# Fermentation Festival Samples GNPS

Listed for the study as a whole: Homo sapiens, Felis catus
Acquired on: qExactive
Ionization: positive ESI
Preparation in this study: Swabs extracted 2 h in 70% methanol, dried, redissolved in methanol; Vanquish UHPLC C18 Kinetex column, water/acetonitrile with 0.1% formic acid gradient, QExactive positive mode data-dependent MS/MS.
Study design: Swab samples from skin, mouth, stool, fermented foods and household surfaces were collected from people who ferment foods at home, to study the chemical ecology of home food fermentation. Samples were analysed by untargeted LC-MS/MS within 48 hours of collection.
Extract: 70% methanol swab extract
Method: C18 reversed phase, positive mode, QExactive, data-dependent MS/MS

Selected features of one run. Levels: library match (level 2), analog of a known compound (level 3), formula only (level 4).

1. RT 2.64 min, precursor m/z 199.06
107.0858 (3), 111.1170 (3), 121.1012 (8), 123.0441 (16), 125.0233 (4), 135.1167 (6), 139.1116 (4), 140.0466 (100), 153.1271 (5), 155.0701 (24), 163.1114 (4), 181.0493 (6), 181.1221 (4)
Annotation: Formula C9H10O5, ion [M+H]+. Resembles Syringic acid (COc1cc(C(=O)O)cc(OC)c1O) but not peak for peak; possibly an isomer.
Assigned peaks: 123.0441 C7H7O2+ (loss of C2H4O3); 125.0233 C6H5O3+ (loss of C3H6O2); 140.0466 C7H8O3+•; 155.0701 C8H11O3+ (loss of CO2); 181.0493 C9H9O4+ (loss of H2O)

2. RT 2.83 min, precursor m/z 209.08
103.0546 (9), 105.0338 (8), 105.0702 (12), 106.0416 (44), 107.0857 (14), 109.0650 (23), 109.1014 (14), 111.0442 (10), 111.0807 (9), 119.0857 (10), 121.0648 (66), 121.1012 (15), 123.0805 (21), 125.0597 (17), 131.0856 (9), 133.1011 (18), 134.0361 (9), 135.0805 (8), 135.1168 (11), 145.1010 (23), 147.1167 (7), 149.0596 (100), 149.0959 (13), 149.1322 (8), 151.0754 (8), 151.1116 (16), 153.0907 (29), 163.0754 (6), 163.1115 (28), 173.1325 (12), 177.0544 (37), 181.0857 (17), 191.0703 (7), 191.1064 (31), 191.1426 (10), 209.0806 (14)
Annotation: [M+H-H2O]+, C11H14O5, COC(=O)C1=COC(O)C2C(CO)=CCC12, Genipin [level 2].
Assigned peaks: 103.0546 C8H7+; 105.0338 C7H5O+; 105.0702 C8H9+; 106.0416 C7H6O+•; 107.0857 C8H11+; 109.0650 C7H9O+; 109.1014 C8H13+ (loss of C3O4); 111.0442 C6H7O2+ (loss of C5H6O2); 111.0807 C7H11O+ (loss of C4H2O3); 119.0857 C9H11+ (loss of C2H2O4); 121.0648 C8H9O+ (loss of C3H4O3); 121.1012 C9H13+ (loss of C2O4); 123.0805 C8H11O+ (loss of C3H2O3); 125.0597 C7H9O2+ (loss of C4H4O2); 131.0856 C10H11+ (loss of CH2O4); 135.0805 C9H11O+ (loss of C2H2O3); 149.0596 C9H9O2+ (loss of C2H4O2); 151.0754 C9H11O2+ (loss of C2H2O2); 153.0907 C9H13O2+ (loss of C2O2); 163.0754 C10H11O2+ (loss of CH2O2); 177.0544 C10H9O3+ (loss of CH4O); 181.0857 C10H13O3+ (loss of CO); 191.0703 C11H11O3+ (loss of H2O); 209.0806 C11H13O4+ (precursor)

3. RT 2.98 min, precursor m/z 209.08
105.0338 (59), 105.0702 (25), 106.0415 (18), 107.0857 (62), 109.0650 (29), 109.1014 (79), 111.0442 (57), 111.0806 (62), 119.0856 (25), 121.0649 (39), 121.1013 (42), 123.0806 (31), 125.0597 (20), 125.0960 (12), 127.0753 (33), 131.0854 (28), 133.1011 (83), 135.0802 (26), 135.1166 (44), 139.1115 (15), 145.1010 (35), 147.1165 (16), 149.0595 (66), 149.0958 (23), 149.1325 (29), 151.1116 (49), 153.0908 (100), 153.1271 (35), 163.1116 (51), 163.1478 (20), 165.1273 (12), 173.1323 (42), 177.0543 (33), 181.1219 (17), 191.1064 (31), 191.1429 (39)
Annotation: C11H14O5, seen as [M+H-H2O]+. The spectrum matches Genipin, COC(=O)C1=COC(O)C2C(CO)=CCC12 (MSI level 2).
Assigned peaks: 105.0338 C7H5O+; 105.0702 C8H9+; 106.0415 C7H6O+•; 107.0857 C8H11+; 109.0650 C7H9O+; 109.1014 C8H13+ (loss of C3O4); 111.0442 C6H7O2+ (loss of C5H6O2); 111.0806 C7H11O+ (loss of C4H2O3); 119.0856 C9H11+ (loss of C2H2O4); 121.0649 C8H9O+ (loss of C3H4O3); 121.1013 C9H13+ (loss of C2O4); 123.0806 C8H11O+ (loss of C3H2O3); 125.0597 C7H9O2+ (loss of C4H4O2); 127.0753 C7H11O2+ (loss of C4H2O2); 131.0854 C10H11+ (loss of CH2O4); 135.0802 C9H11O+ (loss of C2H2O3); 149.0595 C9H9O2+ (loss of C2H4O2); 153.0908 C9H13O2+ (loss of C2O2); 177.0543 C10H9O3+ (loss of CH4O)

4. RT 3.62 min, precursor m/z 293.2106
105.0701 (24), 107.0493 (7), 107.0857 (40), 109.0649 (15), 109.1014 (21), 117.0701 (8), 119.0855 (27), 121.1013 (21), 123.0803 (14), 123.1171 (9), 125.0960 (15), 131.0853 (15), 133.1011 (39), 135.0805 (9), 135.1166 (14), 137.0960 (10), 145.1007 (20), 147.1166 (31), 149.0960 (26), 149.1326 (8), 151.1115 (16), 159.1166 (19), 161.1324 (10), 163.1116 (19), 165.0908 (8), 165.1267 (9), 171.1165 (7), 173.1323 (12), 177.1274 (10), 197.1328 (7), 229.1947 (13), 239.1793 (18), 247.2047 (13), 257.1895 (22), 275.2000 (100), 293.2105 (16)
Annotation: Tentative: 8-[3-oxo-2-[(E)-pent-2-enyl]cyclopenten-1-yl]octanoic acid (C18H28O3, [M+H]+), C(=CCC1=C(CCCCCCCC(=O)O)CCC1=O)CC, or a close isomer.
Assigned peaks: 105.0701 C8H9+; 107.0857 C8H11+; 109.0649 C7H9O+; 109.1014 C8H13+; 117.0701 C9H9+; 119.0855 C9H11+; 121.1013 C9H13+; 123.0803 C8H11O+; 123.1171 C9H15+; 131.0853 C10H11+; 133.1011 C10H13+; 135.0805 C9H11O+; 135.1166 C10H15+; 145.1007 C11H13+; 147.1166 C11H15+; 149.0960 C10H13O+; 151.1115 C10H15O+; 159.1166 C12H15+; 161.1324 C12H17+; 163.1116 C11H15O+; 173.1323 C13H17+; 177.1274 C12H17O+; 197.1328 C15H17+ (loss of C3H12O3); 247.2047 C17H27O+ (loss of CH2O2); 257.1895 C18H25O+ (loss of 2 H2O); 275.2000 C18H27O2+ (loss of H2O); 293.2105 C18H29O3+ (precursor)

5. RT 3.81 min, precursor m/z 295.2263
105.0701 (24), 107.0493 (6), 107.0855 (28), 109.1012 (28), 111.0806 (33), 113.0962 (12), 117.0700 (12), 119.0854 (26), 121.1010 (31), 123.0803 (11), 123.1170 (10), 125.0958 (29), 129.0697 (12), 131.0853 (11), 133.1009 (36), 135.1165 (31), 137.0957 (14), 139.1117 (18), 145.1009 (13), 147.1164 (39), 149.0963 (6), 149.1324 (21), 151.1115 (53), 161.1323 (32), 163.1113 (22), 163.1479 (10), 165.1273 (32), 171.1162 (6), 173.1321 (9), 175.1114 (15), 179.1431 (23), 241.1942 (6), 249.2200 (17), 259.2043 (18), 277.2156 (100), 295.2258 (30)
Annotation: Level 3: C18H30O3 | [M+H]+ | FA 18:3;O or isomer. The places of the oxygens and of any double bond are not determined.
Assigned peaks: 105.0701 C8H9+; 107.0855 C8H11+; 109.1012 C8H13+; 111.0806 C7H11O+; 119.0854 C9H11+; 121.1010 C9H13+; 123.1170 C9H15+; 131.0853 C10H11+; 133.1009 C10H13+; 135.1165 C10H15+; 137.0957 C9H13O+; 139.1117 C9H15O+; 145.1009 C11H13+; 147.1164 C11H15+; 149.1324 C11H17+; 151.1115 C10H15O+; 161.1323 C12H17+; 163.1113 C11H15O+; 163.1479 C12H19+; 165.1273 C11H17O+; 179.1431 C12H19O+; 241.1942 C18H25+ (loss of 3 H2O); 249.2200 C17H29O+ (loss of CH2O2); 259.2043 C18H27O+ (loss of 2 H2O); 277.2156 C18H29O2+ (loss of H2O); 295.2258 C18H31O3+ (precursor)
